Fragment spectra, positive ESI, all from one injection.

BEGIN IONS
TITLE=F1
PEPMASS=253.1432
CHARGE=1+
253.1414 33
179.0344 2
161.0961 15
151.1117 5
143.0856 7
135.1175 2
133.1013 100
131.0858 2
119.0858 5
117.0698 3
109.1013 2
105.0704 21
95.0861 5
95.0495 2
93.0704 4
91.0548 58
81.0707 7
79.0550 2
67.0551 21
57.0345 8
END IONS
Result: The ion is C14H21O4+. CE 27.5.
Annotated peaks: 253.1414: C14H21O4+ precursor | 161.0961: C11H13O+ (C3H8O3 lost) | 151.1117: C10H15O+ | 143.0856: C11H11+ | 133.1013: C10H13+ | 119.0858: C9H11+ | 105.0704: C8H9+ | 95.0861: C7H11+ | 93.0704: C7H9+ | 91.0548: C7H7+ | 81.0707: C6H9+ | 67.0551: C5H7+ | 57.0345: C3H5O+

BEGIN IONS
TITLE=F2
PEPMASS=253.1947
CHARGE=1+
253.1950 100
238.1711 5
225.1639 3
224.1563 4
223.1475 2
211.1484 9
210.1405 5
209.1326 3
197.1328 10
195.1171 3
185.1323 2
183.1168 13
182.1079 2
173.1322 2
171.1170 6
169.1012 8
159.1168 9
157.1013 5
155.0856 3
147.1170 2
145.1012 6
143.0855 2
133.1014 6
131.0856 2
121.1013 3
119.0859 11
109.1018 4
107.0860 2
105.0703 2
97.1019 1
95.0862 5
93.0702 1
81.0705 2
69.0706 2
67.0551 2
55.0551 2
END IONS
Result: The ion is C19H25+. CE 27.5.
Annotated peaks: 253.1950: C19H25+ precursor | 238.1711: C18H22+• | 225.1639: C17H21+ (C2H4 lost) | 224.1563: C17H20+• | 211.1484: C16H19+ (C3H6 lost) | 210.1405: C16H18+• | 209.1326: C16H17+ (C3H8 lost) | 197.1328: C15H17+ (C4H8 lost) | 195.1171: C15H15+ (C4H10 lost) | 185.1323: C14H17+ (C5H8 lost) | 183.1168: C14H15+ (C5H10 lost) | 173.1322: C13H17+ (C6H8 lost) | 171.1170: C13H15+ (C6H10 lost) | 169.1012: C13H13+ (C6H12 lost) | 159.1168: C12H15+ (C7H10 lost) | 157.1013: C12H13+ (C7H12 lost) | 155.0856: C12H11+ (C7H14 lost) | 147.1170: C11H15+ | 145.1012: C11H13+ | 143.0855: C11H11+ | 133.1014: C10H13+ | 131.0856: C10H11+ | 121.1013: C9H13+ | 119.0859: C9H11+ | 109.1018: C8H13+ | 107.0860: C8H11+ | 105.0703: C8H9+ | 97.1019: C7H13+ | 95.0862: C7H11+ | 93.0702: C7H9+ | 81.0705: C6H9+ | 69.0706: C5H9+ | 67.0551: C5H7+ | 55.0551: C4H7+

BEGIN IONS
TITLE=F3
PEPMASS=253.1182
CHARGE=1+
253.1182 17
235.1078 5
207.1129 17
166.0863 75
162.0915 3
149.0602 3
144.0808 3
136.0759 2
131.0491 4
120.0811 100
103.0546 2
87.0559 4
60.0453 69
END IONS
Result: Ser-phe, NC(CO)C(=O)NC(Cc1ccccc1)C(=O)O or a close isomer (C12H16N2O4, [M+H]+). Likely class: Carboxylic acids and derivatives. CE 27.5.
Annotated peaks: 253.1182: C12H17N2O4+ precursor | 235.1078: C12H15N2O3+ (H2O lost) | 207.1129: C11H15N2O2+ (CH2O2 lost) | 166.0863: C9H12NO2+ (C3H5NO2 lost) | 120.0811: C8H10N+ | 60.0453: C2H6NO+
Candidates for C12H16N2O4 [M+H]+, with the chance of each: Ser-phe, NC(CO)C(=O)NC(Cc1ccccc1)C(=O)O (0.94) | other (0.06)

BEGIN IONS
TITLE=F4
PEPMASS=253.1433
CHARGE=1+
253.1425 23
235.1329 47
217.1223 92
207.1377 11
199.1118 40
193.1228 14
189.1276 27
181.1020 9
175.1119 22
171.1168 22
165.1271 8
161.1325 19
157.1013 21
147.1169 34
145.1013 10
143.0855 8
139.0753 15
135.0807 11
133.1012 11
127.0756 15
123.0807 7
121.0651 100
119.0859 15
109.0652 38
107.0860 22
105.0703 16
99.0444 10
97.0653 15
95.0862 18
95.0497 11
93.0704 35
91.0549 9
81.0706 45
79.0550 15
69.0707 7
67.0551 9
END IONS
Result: The ion is C14H21O4+. CE 27.5.
Annotated peaks: 253.1425: C14H21O4+ precursor | 235.1329: C14H19O3+ (H2O lost) | 217.1223: C14H17O2+ (2 H2O lost) | 207.1377: C13H19O2+ (CH2O2 lost) | 199.1118: C14H15O+ (3 H2O lost) | 193.1228: C12H17O2+ (C2H4O2 lost) | 189.1276: C13H17O+ (CH2O2 + H2O lost) | 181.1020: C14H13+ (H8O4 lost) | 175.1119: C12H15O+ (C2H6O3 lost) | 171.1168: C13H15+ (CH6O4 lost) | 165.1271: C11H17O+ (C3H4O3 lost) | 161.1325: C12H17+ (C2H4O4 lost) | 157.1013: C12H13+ (C2H8O4 lost) | 147.1169: C11H15+ | 145.1013: C11H13+ | 143.0855: C11H11+ | 139.0753: C8H11O2+ | 135.0807: C9H11O+ | 133.1012: C10H13+ | 127.0756: C7H11O2+ | 123.0807: C8H11O+ | 121.0651: C8H9O+ | 119.0859: C9H11+ | 109.0652: C7H9O+ | 107.0860: C8H11+ | 105.0703: C8H9+ | 99.0444: C5H7O2+ | 97.0653: C6H9O+ | 95.0862: C7H11+ | 95.0497: C6H7O+ | 93.0704: C7H9+ | 91.0549: C7H7+ | 81.0706: C6H9+ | 79.0550: C6H7+ | 69.0707: C5H9+ | 67.0551: C5H7+

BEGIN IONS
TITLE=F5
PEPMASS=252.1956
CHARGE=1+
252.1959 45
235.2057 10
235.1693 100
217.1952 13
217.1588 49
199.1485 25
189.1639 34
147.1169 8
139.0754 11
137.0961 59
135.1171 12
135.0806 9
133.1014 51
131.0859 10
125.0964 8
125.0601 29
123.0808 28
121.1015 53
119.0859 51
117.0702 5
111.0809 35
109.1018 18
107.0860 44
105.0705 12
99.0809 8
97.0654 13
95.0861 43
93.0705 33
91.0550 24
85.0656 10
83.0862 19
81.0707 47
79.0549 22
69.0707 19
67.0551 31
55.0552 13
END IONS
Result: The ion is C15H26NO2+. CE 27.5.
Annotated peaks: 252.1959: C15H26NO2+ precursor | 235.1693: C15H23O2+ (NH3 lost) | 217.1588: C15H21O+ (H2O + NH3 lost) | 199.1485: C15H19+ (2 H2O + NH3 lost) | 189.1639: C14H21+ (CH5NO2 lost) | 147.1169: C11H15+ | 139.0754: C8H11O2+ | 137.0961: C9H13O+ | 135.1171: C10H15+ | 135.0806: C9H11O+ | 133.1014: C10H13+ | 131.0859: C10H11+ | 125.0964: C8H13O+ | 125.0601: C7H9O2+ | 123.0808: C8H11O+ | 121.1015: C9H13+ | 119.0859: C9H11+ | 117.0702: C9H9+ | 111.0809: C7H11O+ | 109.1018: C8H13+ | 107.0860: C8H11+ | 105.0705: C8H9+ | 99.0809: C6H11O+ | 97.0654: C6H9O+ | 95.0861: C7H11+ | 93.0705: C7H9+ | 91.0550: C7H7+ | 85.0656: C5H9O+ | 83.0862: C6H11+ | 81.0707: C6H9+ | 79.0549: C6H7+ | 69.0707: C5H9+ | 67.0551: C5H7+ | 55.0552: C4H7+

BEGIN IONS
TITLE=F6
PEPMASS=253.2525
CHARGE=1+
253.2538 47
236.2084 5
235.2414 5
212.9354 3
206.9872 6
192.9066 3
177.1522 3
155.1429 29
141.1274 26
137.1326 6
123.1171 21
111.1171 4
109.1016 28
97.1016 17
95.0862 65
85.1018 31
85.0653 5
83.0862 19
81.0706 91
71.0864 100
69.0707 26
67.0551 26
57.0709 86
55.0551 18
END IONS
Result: The ion is C17H33O+. Likely class: Fatty Acyls. CE 27.5.
Annotated peaks: 253.2538: C17H33O+ precursor | 155.1429: C10H19O+ (C7H14 lost) | 141.1274: C9H17O+ | 137.1326: C10H17+ | 123.1171: C9H15+ | 109.1016: C8H13+ | 97.1016: C7H13+ | 95.0862: C7H11+ | 85.1018: C6H13+ | 85.0653: C5H9O+ | 83.0862: C6H11+ | 81.0706: C6H9+ | 71.0864: C5H11+ | 69.0707: C5H9+ | 67.0551: C5H7+ | 57.0709: C4H9+ | 55.0551: C4H7+

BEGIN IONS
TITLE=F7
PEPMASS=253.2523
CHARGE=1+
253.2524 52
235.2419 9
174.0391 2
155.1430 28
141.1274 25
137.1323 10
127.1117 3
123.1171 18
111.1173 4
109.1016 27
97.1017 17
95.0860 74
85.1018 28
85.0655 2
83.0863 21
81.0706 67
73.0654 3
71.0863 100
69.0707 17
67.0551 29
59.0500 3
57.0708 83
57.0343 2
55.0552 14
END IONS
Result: The ion is C17H33O+. Likely class: Fatty Acyls. CE 27.5.
Annotated peaks: 253.2524: C17H33O+ precursor | 235.2419: C17H31+ (H2O lost) | 155.1430: C10H19O+ (C7H14 lost) | 141.1274: C9H17O+ | 137.1323: C10H17+ | 123.1171: C9H15+ | 111.1173: C8H15+ | 109.1016: C8H13+ | 97.1017: C7H13+ | 95.0860: C7H11+ | 85.1018: C6H13+ | 83.0863: C6H11+ | 81.0706: C6H9+ | 71.0863: C5H11+ | 69.0707: C5H9+ | 67.0551: C5H7+ | 57.0708: C4H9+ | 55.0552: C4H7+

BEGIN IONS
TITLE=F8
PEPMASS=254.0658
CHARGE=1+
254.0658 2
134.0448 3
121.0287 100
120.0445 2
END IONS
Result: The ion is C11H12NO6+. Likely class: Carboxylic acids and derivatives. CE 27.5.
Annotated peaks: 254.0658: C11H12NO6+ precursor | 121.0287: C7H5O2+

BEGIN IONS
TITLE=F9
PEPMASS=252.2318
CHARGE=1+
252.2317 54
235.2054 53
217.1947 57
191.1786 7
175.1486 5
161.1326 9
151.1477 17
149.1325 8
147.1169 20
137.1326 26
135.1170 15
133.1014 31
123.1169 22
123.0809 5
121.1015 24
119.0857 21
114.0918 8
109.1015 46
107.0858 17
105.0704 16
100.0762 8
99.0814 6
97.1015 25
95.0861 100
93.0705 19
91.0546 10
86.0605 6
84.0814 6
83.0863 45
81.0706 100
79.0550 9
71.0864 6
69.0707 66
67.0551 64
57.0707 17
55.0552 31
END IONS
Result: The ion is C16H30NO+. Likely class: Fatty Acyls. CE 27.5.
Annotated peaks: 252.2317: C16H30NO+ precursor | 235.2054: C16H27O+ (NH3 lost) | 217.1947: C16H25+ (H2O + NH3 lost) | 175.1486: C13H19+ (C3H11NO lost) | 151.1477: C11H19+ | 149.1325: C11H17+ | 137.1326: C10H17+ | 135.1170: C10H15+ | 133.1014: C10H13+ | 123.1169: C9H15+ | 123.0809: C8H11O+ | 121.1015: C9H13+ | 119.0857: C9H11+ | 114.0918: C6H12NO+ | 109.1015: C8H13+ | 107.0858: C8H11+ | 105.0704: C8H9+ | 100.0762: C5H10NO+ | 99.0814: C6H11O+ | 97.1015: C7H13+ | 95.0861: C7H11+ | 93.0705: C7H9+ | 91.0546: C7H7+ | 86.0605: C4H8NO+ | 84.0814: C5H10N+ | 83.0863: C6H11+ | 81.0706: C6H9+ | 79.0550: C6H7+ | 71.0864: C5H11+ | 69.0707: C5H9+ | 67.0551: C5H7+ | 57.0707: C4H9+ | 55.0552: C4H7+

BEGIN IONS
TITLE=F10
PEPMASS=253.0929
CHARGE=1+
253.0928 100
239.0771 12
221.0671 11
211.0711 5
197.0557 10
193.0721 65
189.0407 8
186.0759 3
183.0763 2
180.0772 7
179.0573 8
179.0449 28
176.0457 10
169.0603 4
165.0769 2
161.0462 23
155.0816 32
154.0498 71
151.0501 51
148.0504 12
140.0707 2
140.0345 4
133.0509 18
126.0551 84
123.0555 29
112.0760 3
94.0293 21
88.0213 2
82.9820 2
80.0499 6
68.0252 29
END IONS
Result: Likely formula C10H12N4O4 ([M+H]+, ion C10H13N4O4+). CE 27.5.
Annotated peaks: 253.0928: C10H13N4O4+ precursor | 239.0771: C9H11N4O4+ (CH2 lost) | 221.0671: C9H9N4O3+ (CH4O lost) | 211.0711: C9H11N2O4+ (CH2N2 lost) | 197.0557: C8H9N2O4+ (C2H4N2 lost) | 193.0721: C8H9N4O2+ (C2H4O2 lost) | 189.0407: C8H5N4O2+ (C2H8O2 lost) | 180.0772: C8H10N3O2+ (C2H3NO2 lost) | 179.0573: C7H7N4O2+ (C3H6O2 lost) | 179.0449: C8H7N2O3+ (C2H6N2O lost) | 176.0457: C8H6N3O2+ (C2H7NO2 lost) | 169.0603: C7H9N2O3+ (C3H4N2O lost) | 161.0462: C7H5N4O+ (C3H8O3 lost) | 155.0816: C7H11N2O2+ (C3H2N2O2 lost) | 154.0498: C7H8NO3+ (C3H5N3O lost) | 151.0501: C7H7N2O2+ | 148.0504: C7H6N3O+ | 140.0345: C6H6NO3+ | 133.0509: C6H5N4+ | 126.0551: C6H8NO2+ | 123.0555: C6H7N2O+ | 112.0760: C6H10NO+ | 94.0293: C5H4NO+ | 80.0499: C5H6N+

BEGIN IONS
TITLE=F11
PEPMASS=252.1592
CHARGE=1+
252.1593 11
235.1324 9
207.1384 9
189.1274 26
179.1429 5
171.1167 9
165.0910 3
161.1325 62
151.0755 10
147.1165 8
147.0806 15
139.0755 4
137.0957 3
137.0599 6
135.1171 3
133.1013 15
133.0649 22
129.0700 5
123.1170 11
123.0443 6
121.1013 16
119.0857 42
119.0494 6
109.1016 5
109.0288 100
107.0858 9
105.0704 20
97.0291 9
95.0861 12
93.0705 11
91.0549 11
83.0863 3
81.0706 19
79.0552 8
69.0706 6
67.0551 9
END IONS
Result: The ion is C14H22NO3+. CE 27.5.
Annotated peaks: 252.1593: C14H22NO3+ precursor | 235.1324: C14H19O3+ (NH3 lost) | 207.1384: C13H19O2+ (CH3NO lost) | 189.1274: C13H17O+ (CH5NO2 lost) | 179.1429: C12H19O+ (C2H3NO2 lost) | 171.1167: C13H15+ (CH7NO3 lost) | 161.1325: C12H17+ (C2H5NO3 lost) | 151.0755: C9H11O2+ | 147.1165: C11H15+ | 147.0806: C10H11O+ | 137.0599: C8H9O2+ | 133.1013: C10H13+ | 133.0649: C9H9O+ | 129.0700: C10H9+ | 123.1170: C9H15+ | 123.0443: C7H7O2+ | 121.1013: C9H13+ | 119.0857: C9H11+ | 119.0494: C8H7O+ | 109.1016: C8H13+ | 109.0288: C6H5O2+ | 107.0858: C8H11+ | 105.0704: C8H9+ | 97.0291: C5H5O2+ | 95.0861: C7H11+ | 93.0705: C7H9+ | 91.0549: C7H7+ | 81.0706: C6H9+ | 79.0552: C6H7+ | 69.0706: C5H9+ | 67.0551: C5H7+

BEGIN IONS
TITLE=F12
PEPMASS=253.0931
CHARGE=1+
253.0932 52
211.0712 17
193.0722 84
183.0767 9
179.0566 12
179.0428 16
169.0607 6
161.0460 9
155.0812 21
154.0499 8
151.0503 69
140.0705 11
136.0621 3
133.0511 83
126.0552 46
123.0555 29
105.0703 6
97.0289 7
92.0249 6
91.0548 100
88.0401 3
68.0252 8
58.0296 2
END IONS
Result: Likely formula C10H12N4O4 ([M+H]+, ion C10H13N4O4+). CE 27.5.
Annotated peaks: 253.0932: C10H13N4O4+ precursor | 211.0712: C9H11N2O4+ (CH2N2 lost) | 193.0722: C8H9N4O2+ (C2H4O2 lost) | 183.0767: C8H11N2O3+ (C2H2N2O lost) | 179.0566: C7H7N4O2+ (C3H6O2 lost) | 169.0607: C7H9N2O3+ (C3H4N2O lost) | 161.0460: C7H5N4O+ (C3H8O3 lost) | 155.0812: C7H11N2O2+ (C3H2N2O2 lost) | 154.0499: C7H8NO3+ (C3H5N3O lost) | 151.0503: C7H7N2O2+ | 140.0705: C7H10NO2+ | 133.0511: C6H5N4+ | 126.0552: C6H8NO2+ | 123.0555: C6H7N2O+ | 105.0703: C8H9+ | 97.0289: C5H5O2+ | 92.0249: C4H2N3+ | 91.0548: C7H7+

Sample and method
Organism listed for the study: Astragalus membranaceus
Acquired on: Q Exactive
Study: Reference metabolome of Astragalus membranaceus, several tissues, redundant spectra removed
